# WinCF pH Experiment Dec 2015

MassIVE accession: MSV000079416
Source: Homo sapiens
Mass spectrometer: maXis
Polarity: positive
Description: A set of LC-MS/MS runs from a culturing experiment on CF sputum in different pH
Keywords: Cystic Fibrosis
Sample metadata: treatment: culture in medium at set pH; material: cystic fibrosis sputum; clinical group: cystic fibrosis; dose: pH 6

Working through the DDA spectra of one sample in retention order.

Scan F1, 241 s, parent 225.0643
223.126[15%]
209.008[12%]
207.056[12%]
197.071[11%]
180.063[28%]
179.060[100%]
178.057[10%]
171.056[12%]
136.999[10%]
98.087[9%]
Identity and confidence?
C13H9N2O2+; most likely C13H8N2O2 as [M+H]+. No structure assigned.
Peak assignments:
- 179.060 C12H7N2+ (loss of CH2O2)
- 197.071 C12H9N2O+ (loss of CO)
- 207.056 C13H7N2O+ (loss of H2O)
Ranked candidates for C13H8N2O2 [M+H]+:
- phenazine-1-carboxylic acid, O=C(O)c1cccc2nc3ccccc3nc12, p=0.39
- something else, p=0.61

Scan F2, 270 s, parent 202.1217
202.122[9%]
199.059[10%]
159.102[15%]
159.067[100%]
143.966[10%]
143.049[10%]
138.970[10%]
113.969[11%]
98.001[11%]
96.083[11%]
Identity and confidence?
C13H16NO+; most likely C13H15NO as [M+H]+. No structure assigned. Class: Quinolines and derivatives.
Peak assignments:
- 143.049 C10H7O+ (loss of C3H9N)
- 159.067 C10H9NO+•
- 202.122 precursor
Ranked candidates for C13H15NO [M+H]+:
- 2-butyl-1H-quinolin-4-one, CCCCc1cc(=O)c2ccccc2[nH]1, p=0.34
- something else, p=0.66

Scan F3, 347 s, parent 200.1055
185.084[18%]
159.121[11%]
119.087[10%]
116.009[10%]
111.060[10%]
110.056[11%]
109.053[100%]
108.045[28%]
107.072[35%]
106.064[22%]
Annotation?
C13H14NO+; most likely C13H13NO as [M+H]+. No structure assigned. Class: Benzene and substituted derivatives.
Peak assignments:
- 106.064 C7H8N+ (loss of C6H6O)
- 107.072 C7H9N+•
- 108.045 C6H6NO+ (loss of C7H8)
- 109.053 C6H7NO+•
- 185.084 C12H11NO+•

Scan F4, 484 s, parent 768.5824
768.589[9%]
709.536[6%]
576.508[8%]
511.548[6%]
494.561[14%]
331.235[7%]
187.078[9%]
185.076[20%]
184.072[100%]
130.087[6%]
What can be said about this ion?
[M+H]+ of PC O-36:4, C44H82NO7P (rule-based lipid annotation).
Peak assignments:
- 184.072 C5H15NO4P+
- 494.561 C34H72N+
- 576.508 C33H71NO4P+ (loss of C11H12O3)
- 768.589 precursor

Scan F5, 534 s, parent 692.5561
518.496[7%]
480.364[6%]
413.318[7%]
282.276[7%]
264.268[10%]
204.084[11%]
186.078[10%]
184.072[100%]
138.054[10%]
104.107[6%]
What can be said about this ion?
Level 3: PC O-30:0 | C38H78NO7P | [M+H]+.
Peak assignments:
- 104.107 C5H14NO+
- 138.054 C7H8NO2+
- 184.072 C5H15NO4P+
- 264.268 C18H34N+

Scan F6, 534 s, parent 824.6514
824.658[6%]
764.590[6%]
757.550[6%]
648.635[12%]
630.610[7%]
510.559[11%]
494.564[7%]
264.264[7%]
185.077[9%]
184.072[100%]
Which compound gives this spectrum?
Lipid: PC O-40:4 (C48H90NO7P, [M+H]+).
Peak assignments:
- 184.072 C5H15NO4P+
- 494.564 C34H72N+
- 510.559 C34H72NO+
- 764.590 C45H83NO6P+ (loss of C3H8O)
- 824.658 precursor

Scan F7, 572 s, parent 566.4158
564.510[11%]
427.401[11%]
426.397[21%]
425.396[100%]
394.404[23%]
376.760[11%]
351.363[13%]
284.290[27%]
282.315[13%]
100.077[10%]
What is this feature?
Ion formula C29H61NO7P+; adduct and structure open. Class: Glycerophospholipids.
Peak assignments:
- 282.315 C19H40N+
- 351.363 C24H47O+
- 394.404 C26H52NO+ (loss of C3H9O6P)
- 425.396 C27H53O3+ (loss of C2H8NO4P)

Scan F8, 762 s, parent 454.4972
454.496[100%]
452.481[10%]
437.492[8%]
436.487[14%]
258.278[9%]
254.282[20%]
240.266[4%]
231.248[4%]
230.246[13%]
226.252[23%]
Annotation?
C30H64NO+; most likely C30H63NO as [M+H]+. No structure assigned. Class: Organonitrogen compounds.
Peak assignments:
- 226.252 C15H32N+
- 230.246 C14H32NO+
- 240.266 C16H34N+
- 254.282 C17H36N+
- 258.278 C16H36NO+ (loss of C14H28)
- 436.487 C30H62N+ (loss of H2O)
- 454.496 precursor
Ranked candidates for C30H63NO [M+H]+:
- N-tetradecylhexadecan-1-amine oxide, CCCCCCCCCCCCCCCC[NH+]([O-])CCCCCCCCCCCCCC, p=0.27
- CCCCCCCCCCCCCCCCCC[NH+]([O-])CCCCCCCCCCCC (in silico), p=0.03
- something else, p=0.70
